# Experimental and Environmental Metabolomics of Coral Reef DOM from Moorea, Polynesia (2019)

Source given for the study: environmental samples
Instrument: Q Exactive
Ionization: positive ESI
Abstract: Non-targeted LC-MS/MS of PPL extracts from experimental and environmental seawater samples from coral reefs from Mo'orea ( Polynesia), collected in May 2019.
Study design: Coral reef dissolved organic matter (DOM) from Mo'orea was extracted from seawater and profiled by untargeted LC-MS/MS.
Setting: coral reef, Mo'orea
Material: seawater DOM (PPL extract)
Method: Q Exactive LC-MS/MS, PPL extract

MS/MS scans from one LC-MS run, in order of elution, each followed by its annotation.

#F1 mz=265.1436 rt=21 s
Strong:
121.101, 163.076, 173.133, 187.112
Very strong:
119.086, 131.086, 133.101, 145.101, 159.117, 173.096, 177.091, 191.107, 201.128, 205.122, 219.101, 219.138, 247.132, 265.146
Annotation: No annotation.

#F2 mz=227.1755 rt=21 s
Weak:
83.086 [C6H11+]
Strong:
209.165 [C12H21N2O+]
Very strong:
100.112 [C6H14N+], 227.176 [C12H23N2O2+ (precursor)]
Annotation: Composition C12H23N2O2+; not identified further. Confidence 1.00.

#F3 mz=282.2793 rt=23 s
Medium:
93.070 [C7H9+], 97.065 [C6H9O+], 111.081 [C7H11O+], 111.117 [C8H15+], 114.091 [C6H12NO+], 149.133 [C11H17+]
Strong:
81.070 [C6H9+], 83.086 [C6H11+], 95.086 [C7H11+], 97.101 [C7H13+], 107.086 [C8H11+], 109.101 [C8H13+], 121.102 [C9H13+], 135.117 [C10H15+], 247.242 [C18H31+], 264.127, 265.253 [C18H33O+]
Very strong:
282.280 [C18H36NO+ (precursor)]
Annotation: C18H35NO, [M+H]+: FA 18:1 amide or an isomer (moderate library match).

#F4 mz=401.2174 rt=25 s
Weak:
93.070, 95.085, 155.107, 175.075, 329.160
Medium:
83.050 [C5H7O+], 255.160 [C14H23O4+], 401.217 [C20H33O8+ (precursor)]
Strong:
101.060 [C5H9O2+], 147.065 [C6H11O4+], 183.102 [C10H15O3+]
Very strong:
111.044 [C6H7O2+], 129.055 [C6H9O3+], 201.112 [C10H17O4+]
Annotation: Composition C20H33O8+; not identified further. Confidence 1.00.

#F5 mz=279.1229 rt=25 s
Medium:
107.086 [C8H11+], 119.086 [C9H11+], 133.101 [C10H13+], 159.080 [C11H11O+], 173.133 [C13H17+], 187.112 [C13H15O+], 191.107 [C12H15O2+], 205.123 [C13H17O2+], 219.101 [C13H15O3+], 233.153
Strong:
145.101 [C11H13+], 159.117 [C12H15+], 173.096 [C12H13O+], 215.107 [C14H15O2+], 233.117 [C14H17O3+], 261.113, 261.149
Very strong:
149.024 [C8H5O3+]
Annotation: C15H19O5+; most likely C15H18O5 as [M+H]+. No structure assigned. Confidence 0.70.

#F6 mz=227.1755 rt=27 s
Weak:
83.086 [C6H11+]
Strong:
209.165 [C12H21N2O+]
Very strong:
100.112 [C6H14N+], 227.176 [C12H23N2O2+ (precursor)]
Annotation: Composition C12H23N2O2+; not identified further. Confidence 1.00.

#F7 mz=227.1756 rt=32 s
Weak:
83.086 [C6H11+], 221.983
Strong:
209.165 [C12H21N2O+]
Very strong:
100.112 [C6H14N+], 227.176 [C12H23N2O2+ (precursor)]
Annotation: Composition C12H23N2O2+; not identified further. Confidence 1.00.

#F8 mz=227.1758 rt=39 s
Weak:
79.054, 83.049, 83.086 [C6H11+], 85.029, 93.070, 95.086, 96.081, 98.984, 111.044, 113.000, 119.086, 123.080 [C8H11O+], 209.131
Medium:
86.060 [C4H8NO+], 165.091
Strong:
209.165 [C12H21N2O+]
Very strong:
100.112 [C6H14N+], 227.176 [C12H23N2O2+ (precursor)]
Annotation: Ion formula probably C12H23N2O2+. Confidence 0.81.

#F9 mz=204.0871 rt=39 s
Weak:
109.028, 127.039, 204.086 [C8H14NO5+ (precursor)]
Medium:
84.044 [C4H6NO+], 96.044 [C5H6NO+], 97.028 [C5H5O2+], 98.060 [C5H8NO+], 114.055 [C5H8NO2+], 168.065 [C8H10NO3+], 186.076 [C8H12NO4+]
Strong:
126.055 [C6H8NO2+], 144.065 [C6H10NO3+]
Very strong:
138.055 [C7H8NO2+], 142.086 [C7H12NO2+]
Annotation: Composition C8H14NO5+; not identified further. Possibly formed in the source. Confidence 1.00.

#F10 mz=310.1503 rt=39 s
Medium:
85.029 [C4H5O2+], 87.044 [C4H7O2+], 98.060 [C5H8NO+], 99.044 [C5H7O2+], 102.055 [C4H8NO2+], 112.076 [C6H10NO+], 124.112 [C8H14N+], 127.039 [C6H7O3+], 165.055 [C9H9O3+], 242.102 [C11H16NO5+], 274.129 [C12H20NO6+]
Strong:
84.045 [C4H6NO+], 116.071 [C5H10NO2+], 130.086 [C6H12NO2+], 146.081 [C6H12NO3+], 260.113 [C11H18NO6+], 292.140 [C12H22NO7+]
Very strong:
278.124 [C11H20NO7+]
Annotation: Composition C12H24NO8+; not identified further. Confidence 1.00.

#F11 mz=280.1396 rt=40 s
Medium:
110.060 [C6H8NO+], 111.044 [C6H7O2+], 126.055 [C6H8NO2+], 128.071 [C6H10NO2+], 134.060 [C8H8NO+], 144.066 [C6H10NO3+], 146.081 [C6H12NO3+], 152.071 [C8H10NO2+], 168.066 [C8H10NO3+], 170.081 [C8H12NO3+], 194.081 [C10H12NO3+], 212.092 [C10H14NO4+], 244.116, 262.106, 262.178
Strong:
230.102 [C10H16NO5+], 262.127
Very strong:
248.113 [C10H18NO6+]
Annotation: C11H22NO7+; most likely C11H21NO7 as [M+H]+. No structure assigned. Confidence 0.95.

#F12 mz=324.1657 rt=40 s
Medium:
84.045 [C4H6NO+], 85.029 [C4H5O2+], 87.044 [C4H7O2+], 88.076 [C4H10NO+], 94.065 [C6H8N+], 98.060 [C5H8NO+], 112.051, 112.076 [C6H10NO+], 128.071 [C6H10NO2+], 160.097 [C7H14NO3+], 190.107 [C8H16NO4+], 260.113 [C11H18NO6+], 306.154 [C13H24NO7+]
Strong:
116.071 [C5H10NO2+], 146.081 [C6H12NO3+], 274.129 [C12H20NO6+]
Very strong:
130.086 [C6H12NO2+], 292.139 [C12H22NO7+]
Annotation: Composition C13H26NO8+; not identified further. Confidence 1.00.

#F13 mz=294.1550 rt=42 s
Medium:
83.049 [C5H7O+], 85.029 [C4H5O2+], 110.060 [C6H8NO+], 111.044 [C6H7O2+], 128.071 [C6H10NO2+], 134.060 [C8H8NO+], 138.055 [C7H8NO2+], 152.071 [C8H10NO2+], 160.097 [C7H14NO3+], 212.092 [C10H14NO4+], 226.107 [C11H16NO4+], 232.116, 234.149, 276.119, 276.161
Strong:
126.055 [C6H8NO2+], 244.118 [C11H18NO5+]
Very strong:
262.129 [C11H20NO6+]
Annotation: C12H24NO7+; most likely C12H23NO7 as [M+H]+. No structure assigned. Likely class: Organooxygen compounds. Confidence 0.96.

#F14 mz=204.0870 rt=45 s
Weak:
97.028, 109.028, 186.076 [C8H12NO4+], 204.086 [C8H14NO5+ (precursor)]
Medium:
84.045 [C4H6NO+], 96.044 [C5H6NO+], 98.060 [C5H8NO+], 114.055 [C5H8NO2+], 144.066 [C6H10NO3+], 168.066 [C8H10NO3+]
Strong:
126.055 [C6H8NO2+], 138.055 [C7H8NO2+]
Very strong:
142.086 [C7H12NO2+]
Annotation: Composition C8H14NO5+; not identified further. Possibly formed in the source. Confidence 1.00.

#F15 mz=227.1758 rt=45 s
Weak:
83.086 [C6H11+]
Strong:
209.165 [C12H21N2O+]
Very strong:
100.112 [C6H14N+], 227.175 [C12H23N2O2+ (precursor)]
Annotation: Composition C12H23N2O2+; not identified further. Confidence 1.00.

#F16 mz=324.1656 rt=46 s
Medium:
84.045 [C4H6NO+], 87.044 [C4H7O2+], 88.076 [C4H10NO+], 98.060 [C5H8NO+], 112.051, 118.086 [C5H12NO2+], 121.028 [C7H5O2+], 138.128 [C9H16N+], 144.102 [C7H14NO2+], 181.050, 190.108 [C8H16NO4+], 306.155 [C13H24NO7+]
Strong:
116.071 [C5H10NO2+], 146.081 [C6H12NO3+], 160.097 [C7H14NO3+], 274.129 [C12H20NO6+]
Very strong:
130.086 [C6H12NO2+], 292.139 [C12H22NO7+]
Annotation: Composition C13H26NO8+; not identified further. Confidence 1.00.

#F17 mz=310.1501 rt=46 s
Medium:
84.045 [C4H6NO+], 85.029 [C4H5O2+], 87.044 [C4H7O2+], 97.029 [C5H5O2+], 98.060 [C5H8NO+], 99.044 [C5H7O2+], 102.055 [C4H8NO2+], 111.044 [C6H7O2+], 124.112 [C8H14N+], 127.039 [C6H7O3+], 165.055 [C9H9O3+], 242.102 [C11H16NO5+]
Strong:
116.071 [C5H10NO2+], 130.086 [C6H12NO2+], 146.081 [C6H12NO3+], 260.113 [C11H18NO6+], 292.140 [C12H22NO7+]
Very strong:
278.124 [C11H20NO7+]
Annotation: Composition C12H24NO8+; not identified further. Confidence 0.97.

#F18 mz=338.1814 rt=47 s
Medium:
85.029 [C4H5O2+], 88.076 [C4H10NO+], 111.044 [C6H7O2+], 116.071 [C5H10NO2+], 118.086 [C5H12NO2+], 126.055 [C6H8NO2+], 128.071 [C6H10NO2+], 288.145 [C13H22NO6+]
Strong:
84.045 [C4H6NO+], 87.044 [C4H7O2+], 98.060 [C5H8NO+], 121.028 [C7H5O2+], 144.102 [C7H14NO2+], 146.081 [C6H12NO3+], 174.113 [C8H16NO3+]
Very strong:
130.086 [C6H12NO2+], 160.097 [C7H14NO3+], 306.155 [C13H24NO7+]
Annotation: C14H28NO8+; most likely C14H27NO8 as [M+H]+. No structure assigned. Confidence 0.98.

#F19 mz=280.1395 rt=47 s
Medium:
83.049 [C5H7O+], 104.071 [C4H10NO2+], 110.060 [C6H8NO+], 111.044 [C6H7O2+], 124.076 [C7H10NO+], 126.055 [C6H8NO2+], 134.060 [C8H8NO+], 144.066 [C6H10NO3+], 146.081 [C6H12NO3+], 152.071 [C8H10NO2+], 170.081 [C8H12NO3+], 212.092 [C10H14NO4+], 244.117 [C11H18NO5+], 248.092, 262.106
Strong:
230.102 [C10H16NO5+], 262.129 [C11H20NO6+]
Very strong:
248.113 [C10H18NO6+]
Annotation: C11H22NO7+; most likely C11H21NO7 as [M+H]+. No structure assigned. Confidence 0.95.

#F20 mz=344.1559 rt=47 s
Medium:
99.044 [C5H7O2+], 111.044 [C6H7O2+], 129.055 [C6H9O3+], 223.060, 241.071 [C11H13O6+], 259.081 [C11H15O7+], 295.102 [C11H19O9+], 344.152 [C12H26NO10+ (precursor)]
Strong:
91.039 [C3H7O3+], 109.029 [C6H5O2+], 115.039 [C5H7O3+], 133.050 [C5H9O4+], 163.060 [C6H11O5+]
Very strong:
85.029 [C4H5O2+], 87.044 [C4H7O2+], 97.029 [C5H5O2+], 127.039 [C6H7O3+], 145.050 [C6H9O4+]
Annotation: C12H26NO10+; most likely C12H22O10 as [M+NH4]+. No structure assigned. Confidence 1.00.

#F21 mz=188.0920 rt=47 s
Medium:
82.065 [C5H8N+], 85.029 [C4H5O2+], 86.060 [C4H8NO+], 98.060 [C5H8NO+], 100.076 [C5H10NO+], 110.060 [C6H8NO+], 114.055 [C5H8NO2+], 129.055 [C6H9O3+], 146.081 [C6H12NO3+], 152.071 [C8H10NO2+], 156.066 [C7H10NO3+], 188.092 [C8H14NO4+ (precursor)]
Strong:
83.049 [C5H7O+], 84.045 [C4H6NO+], 126.055 [C6H8NO2+], 170.081 [C8H12NO3+]
Very strong:
111.044 [C6H7O2+], 128.071 [C6H10NO2+]
Annotation: Composition C8H14NO4+; not identified further. Likely class: Organooxygen compounds. Confidence 1.00.

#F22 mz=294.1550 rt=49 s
Medium:
83.049 [C5H7O+], 85.029 [C4H5O2+], 96.044 [C5H6NO+], 99.044 [C5H7O2+], 101.060 [C5H9O2+], 110.060 [C6H8NO+], 111.044 [C6H7O2+], 121.029 [C7H5O2+], 134.060 [C8H8NO+], 135.044 [C8H7O2+], 181.049 [C9H9O4+], 212.092 [C10H14NO4+], 276.145 [C12H22NO6+]
Strong:
126.055 [C6H8NO2+], 200.092 [C9H14NO4+], 244.118 [C11H18NO5+]
Very strong:
232.118 [C10H18NO5+], 262.129 [C11H20NO6+]
Annotation: C12H24NO7+; most likely C12H23NO7 as [M+H]+. No structure assigned. Confidence 0.95.

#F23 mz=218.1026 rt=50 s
Weak:
108.044, 109.029, 114.055, 141.055, 186.076 [C8H12NO4+], 200.092 [C9H14NO4+]
Medium:
84.045 [C4H6NO+], 96.044 [C5H6NO+], 97.029 [C5H5O2+], 98.060 [C5H8NO+], 111.044 [C6H7O2+], 140.071 [C7H10NO2+], 144.066 [C6H10NO3+], 158.081 [C7H12NO3+], 168.066 [C8H10NO3+], 182.081 [C9H12NO3+]
Strong:
126.055 [C6H8NO2+]
Very strong:
138.055 [C7H8NO2+]
Annotation: Composition C9H16NO5+; not identified further. Confidence 1.00.

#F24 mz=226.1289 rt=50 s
Medium:
75.044 [C3H7O2+], 81.034 [C5H5O+], 109.028 [C6H5O2+], 111.044 [C6H7O2+], 113.060 [C6H9O2+], 129.055 [C6H9O3+], 155.034, 173.045, 173.081 [C8H13O4+]
Strong:
97.028 [C5H5O2+], 141.055 [C7H9O3+], 145.050 [C6H9O4+], 177.076 [C7H13O5+]
Very strong:
85.029 [C4H5O2+], 87.044 [C4H7O2+], 99.044 [C5H7O2+], 127.039 [C6H7O3+], 159.065 [C7H11O4+]
Annotation: C8H20NO6+; most likely C8H16O6 as [M+NH4]+. No structure assigned. Likely class: Organooxygen compounds. Confidence 0.98.

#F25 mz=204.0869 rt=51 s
Weak:
81.034, 99.044, 108.044, 109.028 [C6H5O2+], 114.055, 127.039 [C6H7O3+], 162.076
Medium:
96.044 [C5H6NO+], 97.028 [C5H5O2+], 98.060 [C5H8NO+], 142.086 [C7H12NO2+], 168.066 [C8H10NO3+], 186.076 [C8H12NO4+], 204.086 [C8H14NO5+ (precursor)]
Strong:
84.045 [C4H6NO+], 144.066 [C6H10NO3+]
Very strong:
126.055 [C6H8NO2+], 138.055 [C7H8NO2+]
Annotation: Composition C8H14NO5+; not identified further. Possibly formed in the source. Confidence 1.00.

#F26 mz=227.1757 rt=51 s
Weak:
83.086, 85.029, 86.060, 98.984
Strong:
209.165 [C12H21N2O+], 227.175 [C12H23N2O2+ (precursor)]
Very strong:
100.112 [C6H14N+]
Annotation: Composition C12H23N2O2+; not identified further. Confidence 1.00.

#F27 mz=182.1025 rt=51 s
Weak:
103.039 [C4H7O3+], 122.060, 129.054, 132.066, 136.075, 140.071, 147.065, 150.076, 164.070, 164.107, 182.101 [C6H16NO5+ (precursor)]
Medium:
97.028 [C5H5O2+], 159.013
Strong:
85.029 [C4H5O2+], 87.044 [C4H7O2+], 115.039 [C5H7O3+]
Very strong:
133.050 [C5H9O4+]
Annotation: C6H16NO5+; most likely C6H12O5 as [M+NH4]+. No structure assigned. Confidence 0.97.
Structure candidates for C6H12O5 [M+NH4]+, most likely first: Methyl alpha-arabinofuranoside, COC1OC(CO)C(O)C1O (23%); COC1OCC(O)C(O)C1O (21%); 2-(hydroxymethyl)-2-methoxyoxolane-3,4-diol, COC1(CO)OCC(O)C1O (3%); 4-(hydroxymethyl)-2-methoxyoxolane-3,4-diol, COC1OCC(O)(CO)C1O (in silico) (3%); other (50%)

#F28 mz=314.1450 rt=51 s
Medium:
99.044 [C5H7O2+], 111.044 [C6H7O2+], 117.055 [C5H9O3+], 129.055 [C6H9O3+], 151.039 [C8H7O3+]
Strong:
87.044 [C4H7O2+], 103.039 [C4H7O3+], 127.039 [C6H7O3+], 139.039 [C7H7O3+], 169.050 [C8H9O4+], 211.060 [C10H11O5+], 229.071 [C10H13O6+], 247.080 [C10H15O7+], 265.092 [C10H17O8+]
Very strong:
85.029 [C4H5O2+], 97.029 [C5H5O2+], 115.039 [C5H7O3+], 133.050 [C5H9O4+]
Annotation: C11H24NO9+; most likely C11H20O9 as [M+NH4]+. No structure assigned. Likely class: Organooxygen compounds. Confidence 0.98.

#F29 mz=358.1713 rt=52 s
Medium:
91.039 [C3H7O3+], 111.044 [C6H7O2+], 133.050 [C5H9O4+], 141.018 [C6H5O4+], 147.065 [C6H11O4+]
Strong:
75.044 [C3H7O2+], 99.044 [C5H7O2+], 115.039 [C5H7O3+], 129.055 [C6H9O3+], 145.050 [C6H9O4+], 159.065 [C7H11O4+], 163.060 [C6H11O5+], 177.076 [C7H13O5+], 358.168 [C13H28NO10+ (precursor)]
Very strong:
85.029 [C4H5O2+], 87.044 [C4H7O2+], 97.029 [C5H5O2+], 127.039 [C6H7O3+]
Annotation: C13H28NO10+; most likely C13H24O10 as [M+NH4]+. No structure assigned. Confidence 0.99.
